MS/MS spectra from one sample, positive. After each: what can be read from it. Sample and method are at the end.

{"id": "S1", "precursorMz": 324.1230, "z": "1+", "mass_to_charge": [252.0670, 256.0580, 266.0810, 268.0610, 280.0978, 292.0955, 294.0760, 295.0802, 296.0874, 306.1138, 308.0927, 309.0988, 324.1225], "rel_int": [1, 1, 2, 4, 1, 1, 24, 4, 1, 1, 1, 3, 100], "label": ["", "", "C16H12NO3+ (C3H6O lost)", "C15H10NO4+ (C4H8 lost)", "", "C18H14NO3+ (CH4O lost)", "C17H12NO4+ (C2H6 lost)", "", "", "", "C18H14NO4+ (CH4 lost)", "", "precursor"]}
Call: Ion formula C19H18NO4+; adduct and structure open. Likely class: Quinolines and derivatives. Estimated probability 1.00. Observed at 6.6 min.

{"id": "S2", "precursorMz": 354.1338, "z": "1+", "mass_to_charge": [242.0481, 256.0616, 280.0585, 284.0538, 285.0540, 294.0825, 296.0529, 297.0684, 298.0685, 299.0754, 307.0840, 309.0634, 310.0690, 322.1080, 323.1119, 324.0853, 325.0884, 326.0963, 331.0601, 338.0995, 339.1130, 354.1335], "rel_int": [2, 2, 2, 13, 2, 2, 4, 1, 4, 2, 2, 3, 2, 3, 2, 14, 3, 3, 2, 5, 10, 100], "label": ["", "C14H10NO4+ (C6H10O lost)", "C16H10NO4+ (C4H10O lost)", "C15H10NO5+ (C5H10 lost)", "", "", "C16H10NO5+ (C4H10 lost)", "", "C16H12NO5+ (C4H8 lost)", "", "", "", "", "C19H16NO4+ (CH4O lost)", "", "C18H14NO5+ (C2H6 lost)", "", "", "", "C19H16NO5+ (CH4 lost)", "", "precursor"]}
Call: Ion formula C20H20NO5+; adduct and structure open. Estimated probability 1.00. Observed at 6.6 min.

{"id": "S3", "precursorMz": 478.2936, "z": "1+", "mass_to_charge": [215.1855, 240.9322, 251.0744, 269.0735, 270.8850, 297.3687, 306.1346, 329.0344, 331.9930, 332.9714, 333.8010, 337.2755, 339.3939, 359.8600, 388.8872, 389.3513, 415.1630, 436.9592, 437.0759, 441.4934, 448.4774, 468.0441], "rel_int": [12, 17, 13, 12, 11, 11, 18, 13, 12, 16, 12, 100, 12, 12, 12, 23, 12, 13, 11, 14, 12, 17], "label": ["", "", "", "", "", "", "", "", "", "", "", "C21H37O3+", "", "", "", "", "", "", "", "", "", ""]}
Call: [M+H]+ of LPE 18:2, C23H44NO7P (rule-based lipid annotation). Observed at 6.8 min.

{"id": "S4", "precursorMz": 520.3394, "z": "1+", "mass_to_charge": [95.0462, 104.1076, 118.0006, 184.0143, 184.0734, 186.9781, 280.1161, 338.8123, 370.8777, 396.9874, 412.0713, 417.9966, 427.8377, 429.3328, 431.2836, 449.9298, 465.8127, 483.3226, 507.3441, 507.5050, 517.7418, 520.3375], "rel_int": [5, 20, 4, 7, 74, 4, 4, 5, 6, 4, 4, 4, 4, 4, 4, 4, 4, 5, 4, 16, 7, 100], "label": ["", "C5H14NO+", "", "C7H7NO3P+", "C5H15NO4P+", "C6H4O5P+", "", "", "", "", "", "", "", "", "", "", "", "", "", "", "", "precursor"]}
Call: Lipid: LPC 18:2 (C26H50NO7P, [M+H]+). The chain is known only by its carbons and double bonds. Observed at 7.0 min.

{"id": "S5", "precursorMz": 472.3628, "z": "1+", "mass_to_charge": [130.0944, 144.1026, 236.1482, 237.1534, 238.1496, 322.8930, 388.9340, 394.3689, 405.1596, 406.1710, 411.8582, 423.1653, 428.1410, 428.1683, 431.4974, 443.8769, 444.6910, 446.1846, 449.8693, 454.3549, 455.3533, 472.3644], "rel_int": [2, 2, 53, 10, 2, 3, 2, 3, 3, 3, 2, 3, 2, 2, 2, 2, 2, 3, 2, 11, 4, 100], "label": ["", "", "C10H22NO5+", "", "", "", "", "C25H48NO2+ (CH2O4 lost)", "", "", "", "", "", "", "", "", "", "", "", "C26H48NO5+ (H2O lost)", "", "precursor"]}
Call: LDGTS 16:1, C26H49NO6, [M+H]+; lyso-DGTS or lyso-DGTA betaine lipid by its class-specific fragments. Observed at 7.0 min.

{"id": "S6", "precursorMz": 472.3631, "z": "1+", "mass_to_charge": [144.1014, 236.1503, 237.1481, 268.7642, 291.7891, 311.0079, 347.2000, 368.8738, 370.8312, 371.4458, 387.1369, 388.8419, 405.1585, 406.1615, 438.0810, 445.8206, 448.6996, 449.2316, 454.3073, 454.3588, 454.3920, 472.3621], "rel_int": [11, 74, 11, 4, 4, 5, 7, 4, 4, 4, 6, 4, 10, 7, 5, 4, 5, 5, 4, 7, 4, 100], "label": ["C7H14NO2+", "C10H22NO5+", "C14H21O3+", "", "", "", "", "", "", "", "", "", "", "", "", "", "", "", "", "", "", "precursor"]}
Call: Fragments are those of a lyso-DGTS or lyso-DGTA betaine lipid. Mass fits LDGTS 16:1, C26H49NO6, as [M+H]+. Observed at 7.1 min.

{"id": "S7", "precursorMz": 409.2007, "z": "1+", "mass_to_charge": [123.0104, 165.0189, 166.0175, 183.0315, 184.0339, 187.1149, 189.1272, 193.0484, 213.0896, 219.0607, 221.0759, 222.0833, 317.8664, 353.0631, 353.1396, 354.1425, 370.8728, 388.9021, 409.2013], "rel_int": [2, 90, 5, 13, 2, 2, 3, 6, 4, 2, 5, 2, 2, 3, 63, 12, 4, 2, 100], "label": ["", "C8H5O4+", "", "", "", "", "", "C10H9O4+", "C14H13O2+", "", "", "", "", "", "C21H21O5+ (C4H8 lost)", "", "", "", "precursor"]}
Call: C25H29O5+; most likely C25H28O5 as [M+H]+. No structure assigned. Likely class: Flavonoids. Estimated probability 0.94. Observed at 7.4 min.
Chance of each structure for C25H28O5 [M+H]+: CC(C)=CCc1cc(C2COc3cc(O)c(CC=C(C)C)c(O)c3C2=O)ccc1O: 15%; Euchrenone a16, CC(C)=CCc1c(O)cc(O)c2c1OC(c1ccc3c(c1)CCC(C)(C)O3)CC2=O: 7%; Euchrestaflavanone A, CC(C)=CCc1cc(C2CC(=O)c3c(O)cc(O)c(CC=C(C)C)c3O2)ccc1O: 7%; something else: 71%

{"id": "S8", "precursorMz": 409.2017, "z": "1+", "mass_to_charge": [133.0647, 165.0183, 166.0229, 167.0325, 175.1137, 183.0303, 189.1273, 191.0332, 193.0487, 195.0814, 213.0891, 219.0702, 221.0887, 279.0716, 298.0785, 310.9122, 353.1384, 354.1434, 360.8784, 368.8654, 388.8949, 409.2013], "rel_int": [5, 69, 7, 3, 3, 22, 7, 2, 3, 4, 2, 2, 3, 2, 2, 2, 58, 11, 2, 2, 6, 100], "label": ["C9H9O+", "C8H5O4+", "", "C8H7O4+", "", "", "C13H17O+", "", "C10H9O4+", "C14H11O+", "", "", "", "", "", "", "C21H21O5+ (C4H8 lost)", "", "", "", "", "precursor"]}
Call: C25H29O5+; most likely C25H28O5 as [M+H]+. No structure assigned. Estimated probability 0.93. Observed at 7.4 min.
Chance of each structure for C25H28O5 [M+H]+: CC(C)=CCc1cc(C2COc3cc(O)c(CC=C(C)C)c(O)c3C2=O)ccc1O: 15%; Euchrenone a16, CC(C)=CCc1c(O)cc(O)c2c1OC(c1ccc3c(c1)CCC(C)(C)O3)CC2=O: 7%; Euchrestaflavanone A, CC(C)=CCc1cc(C2CC(=O)c3c(O)cc(O)c(CC=C(C)C)c3O2)ccc1O: 7%; something else: 71%

{"id": "S9", "precursorMz": 409.2010, "z": "1+", "mass_to_charge": [153.0170, 201.1270, 210.0670, 213.0547, 215.0757, 221.0610, 223.0765, 255.0639, 267.0657, 279.0895, 283.1440, 283.1823, 285.0788, 297.0752, 335.1255, 336.1317, 341.1403, 353.1398, 354.1427, 367.2010, 388.8992, 409.2011], "rel_int": [26, 13, 4, 4, 4, 4, 4, 3, 11, 4, 4, 3, 4, 7, 29, 4, 9, 60, 14, 4, 3, 100], "label": ["C7H5O4+", "C14H17O+", "", "C13H9O3+", "", "C15H9O2+", "C15H11O2+", "C15H11O4+", "C16H11O4+", "", "", "", "", "C17H13O5+", "C21H19O4+ (C4H10O lost)", "", "C20H21O5+ (C5H8 lost)", "C21H21O5+ (C4H8 lost)", "", "", "", "precursor"]}
Call: C25H29O5+; most likely C25H28O5 as [M+H]+. No structure assigned. Estimated probability 0.94. Observed at 7.7 min.
Chance of each structure for C25H28O5 [M+H]+: Abyssinone V, CC(C)=CCc1cc(C2CC(=O)c3c(O)cc(O)cc3O2)cc(CC=C(C)C)c1O: 36%; CC(C)=CCc1cc(C2CC(=O)c3c(O)cc(O)cc3O2)cc2c1OC(C)(C)CC2: 5%; something else: 59%

{"id": "S10", "precursorMz": 229.0857, "z": "1+", "mass_to_charge": [95.0865, 129.0690, 132.0517, 153.9484, 159.0401, 168.0560, 170.9610, 173.0606, 173.1064, 175.0396, 178.9550, 181.9769, 183.0807, 185.0596, 195.0440, 201.0520, 201.0925, 204.9661, 213.0544, 214.0636, 216.0201, 229.0864], "rel_int": [3, 3, 3, 3, 5, 3, 2, 2, 3, 18, 3, 3, 5, 2, 3, 3, 5, 5, 10, 8, 5, 100], "label": ["", "C10H9+", "", "", "", "", "", "C11H9O2+ (C3H4O lost)", "", "C10H7O3+ (C4H6 lost)", "", "", "C13H11O+ (CH2O2 lost)", "C12H9O2+ (C2H4O lost)", "C13H7O2+ (CH6O lost)", "", "C13H13O2+ (CO lost)", "", "C13H9O3+ (CH4 lost)", "", "", "precursor"]}
Call: Ion formula C14H13O3+; adduct and structure open. Estimated probability 1.00. Observed at 8.2 min.
Chance of each structure: Marmesin, CC(C)(O)C1Cc2cc3ccc(=O)oc3cc2O1 as [M+H-H2O]+: 21%; 2-prop-1-en-2-yl-2,3-dihydrofuro[2,3-g]chromen-6-one, C=C(C)C1Cc2cc3oc(=O)ccc3cc2O1 as [M+H]+: 10%; Seselin, CC1(C)C=Cc2c(ccc3ccc(=O)oc23)O1 as [M+H]+: 7%; something else: 62%

{"id": "S11", "precursorMz": 414.3572, "z": "1+", "mass_to_charge": [83.0850, 85.1018, 97.1015, 102.0547, 104.0696, 105.0727, 107.0887, 111.1148, 130.0493, 139.1476, 153.1644, 275.2776, 293.2841, 294.2738, 342.8791, 364.3228, 382.3287, 396.3456, 397.3524, 398.3575, 414.3577], "rel_int": [8, 3, 11, 11, 100, 4, 3, 6, 6, 3, 2, 3, 16, 4, 2, 3, 5, 69, 14, 4, 85], "label": ["C6H11+", "", "C7H13+", "C4H8NO2+", "C4H10NO2+", "", "", "", "C5H8NO3+", "", "", "", "C20H37O+", "", "", "", "C23H44NO3+ (CH4O lost)", "C24H46NO3+ (H2O lost)", "", "", "precursor"]}
Call: Ion formula C24H48NO4+; adduct and structure open. Likely class: Carboxylic acids and derivatives. Estimated probability 1.00. Observed at 9.8 min.

{"id": "S12", "precursorMz": 414.3577, "z": "1+", "mass_to_charge": [83.0862, 85.0993, 97.0992, 102.0544, 104.0699, 105.0719, 111.1157, 139.1449, 265.2915, 275.2754, 293.2846, 311.2917, 396.3470, 397.3510, 398.3517, 414.3575], "rel_int": [2, 2, 3, 6, 100, 7, 3, 5, 2, 2, 14, 2, 53, 7, 2, 79], "label": ["", "", "", "C4H8NO2+", "C4H10NO2+", "", "", "", "", "", "C20H37O+", "", "C24H46NO3+ (H2O lost)", "", "", "precursor"]}
Call: Ion formula C24H48NO4+; adduct and structure open. Likely class: Carboxylic acids and derivatives. Estimated probability 1.00. Observed at 9.8 min.

{"id": "S13", "precursorMz": 414.3576, "z": "1+", "mass_to_charge": [83.0839, 85.1005, 97.1015, 102.0533, 104.0694, 105.0763, 111.1169, 181.1997, 203.9108, 209.1949, 240.1978, 293.2754, 294.2876, 299.9159, 311.2799, 344.3141, 353.4049, 382.3228, 396.3474, 396.7427, 397.3566, 414.3567], "rel_int": [6, 5, 9, 9, 100, 2, 5, 3, 2, 4, 3, 9, 2, 2, 4, 2, 2, 4, 62, 3, 9, 83], "label": ["", "C6H13+", "C7H13+", "", "C4H10NO2+", "", "C8H15+", "", "", "", "", "", "", "", "", "", "", "", "C24H46NO3+ (H2O lost)", "", "", "precursor"]}
Call: Ion formula C24H48NO4+; adduct and structure open. Estimated probability 1.00. Observed at 9.8 min.

{"id": "S14", "precursorMz": 359.3156, "z": "1+", "mass_to_charge": [81.0691, 83.0846, 85.1022, 95.0842, 97.0981, 109.0997, 111.1174, 123.1156, 125.1317, 127.1480, 137.1297, 151.1199, 179.1853, 249.2545, 267.2693, 268.2760, 285.2809, 286.2801, 303.2925, 341.3047, 342.3094, 359.3137], "rel_int": [4, 12, 9, 16, 12, 9, 3, 6, 3, 3, 6, 3, 3, 5, 99, 10, 9, 5, 4, 100, 20, 6], "label": ["", "C6H11+", "C6H13+", "C7H11+", "", "C8H13+", "", "C9H15+", "", "", "", "", "", "", "C18H35O+ (C3H8O3 lost)", "", "C18H37O2+ (C3H6O2 lost)", "", "", "C21H41O3+ (H2O lost)", "", "precursor"]}
Call: Ion formula C21H43O4+; adduct and structure open. Likely class: Glycerolipids. Estimated probability 1.00. Observed at 10.4 min.

{"id": "S15", "precursorMz": 732.5630, "z": "1+", "mass_to_charge": [81.0316, 90.0583, 128.1032, 151.1130, 196.2145, 262.2514, 272.2587, 280.2626, 281.2659, 298.2738, 299.2770, 534.4893, 552.4957, 553.4935, 570.5088, 571.1154, 571.5121, 572.5007, 728.9702, 729.0207, 730.0117, 732.5735], "rel_int": [4, 5, 5, 7, 4, 13, 7, 28, 6, 13, 4, 10, 29, 12, 100, 4, 55, 6, 5, 4, 4, 6], "label": ["", "", "", "", "", "C18H32N+", "C16H34NO2+", "C18H34NO+", "", "C18H36NO2+", "", "C34H64NO3+", "C34H66NO4+", "C38H65O2+", "C34H68NO5+", "", "C38H67O3+", "C37H66NO3+", "", "", "", ""]}
Call: C40H78NO10+; most likely C40H77NO10 as [M+H]+. No structure assigned. Likely class: Sphingolipids. Estimated probability 0.94. Observed at 11.2 min.

{"id": "S16", "precursorMz": 732.5630, "z": "1+", "mass_to_charge": [262.2543, 263.2542, 268.2674, 272.2573, 280.2628, 281.2694, 298.2745, 344.2758, 534.4883, 552.3823, 552.4982, 553.5051, 569.3624, 570.3997, 570.5095, 571.4355, 571.5158, 572.5104, 656.4813, 729.5074, 732.5602], "rel_int": [16, 4, 3, 3, 13, 4, 14, 3, 7, 3, 35, 12, 2, 3, 100, 3, 38, 5, 2, 2, 5], "label": ["C18H32N+", "", "", "", "C18H34NO+", "", "C18H36NO2+", "", "C34H64NO3+", "", "C34H66NO4+", "", "", "", "C34H68NO5+", "", "", "", "", "", "precursor"]}
Call: C40H78NO10+; most likely C40H77NO10 as [M+H]+. No structure assigned. Likely class: Sphingolipids. Estimated probability 0.96. Observed at 11.2 min.

{"id": "S17", "precursorMz": 732.5630, "z": "1+", "mass_to_charge": [107.9664, 262.2527, 263.2374, 264.2358, 272.2553, 273.2337, 280.2647, 281.2659, 298.2725, 299.2845, 314.2622, 431.9804, 534.4898, 552.4956, 553.4994, 554.5062, 570.4180, 570.5084, 571.5104, 572.5233, 604.6654, 732.5598], "rel_int": [2, 8, 6, 2, 3, 2, 10, 3, 5, 3, 2, 2, 7, 26, 13, 4, 2, 100, 29, 6, 2, 9], "label": ["", "C18H32N+", "C18H31O+", "", "", "", "C18H34NO+", "", "C18H36NO2+", "", "", "", "C34H64NO3+", "C34H66NO4+", "C38H65O2+", "", "", "C34H68NO5+", "", "C34H70NO5+", "", "precursor"]}
Call: C40H78NO10+; most likely C40H77NO10 as [M+H]+. No structure assigned. Estimated probability 0.94. Observed at 11.3 min.

{"id": "S18", "precursorMz": 259.0959, "z": "1+", "mass_to_charge": [172.0611, 173.0627, 193.9694, 196.0583, 200.0454, 205.0520, 210.8864, 217.0504, 217.0780, 226.0563, 229.0481, 230.0612, 230.8889, 231.0644, 232.0637, 233.8946, 235.9126, 241.0823, 242.1459, 243.0668, 253.9072, 259.0952], "rel_int": [4, 3, 3, 4, 6, 5, 5, 4, 5, 6, 39, 7, 4, 8, 7, 4, 9, 8, 5, 20, 5, 100], "label": ["", "", "", "", "", "", "", "C12H9O4+ (C3H6 lost)", "", "", "C13H9O4+ (C2H6 lost)", "", "", "C13H11O4+ (C2H4 lost)", "", "", "", "", "", "C14H11O4+ (CH4 lost)", "", "precursor"]}
Call: Ion formula C15H15O4+; adduct and structure open. Estimated probability 0.99. Observed at 11.9 min.
Chance of each structure for C15H14O4 [M+H]+: 5-Methoxyseselin, COc1cc2c(c3oc(=O)ccc13)C=CC(C)(C)O2: 9%; 4-methoxy-8,8-dimethylpyrano[2,3-f]chromen-2-one, COc1cc(=O)oc2c3c(ccc12)OC(C)(C)C=C3: 6%; something else: 85%

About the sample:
Sample origin: Citrus sinensis
Instrument: maXis 4G
Preparation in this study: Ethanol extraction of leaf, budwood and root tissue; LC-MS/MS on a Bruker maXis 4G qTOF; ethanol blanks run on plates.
Genotype: rootstock Swingle
Extract: ethanol
Setting: orchard grove
Health: Sick
Disease rating: 3.5
Strain: Hamlin scion
Material: Budwood
Dataset: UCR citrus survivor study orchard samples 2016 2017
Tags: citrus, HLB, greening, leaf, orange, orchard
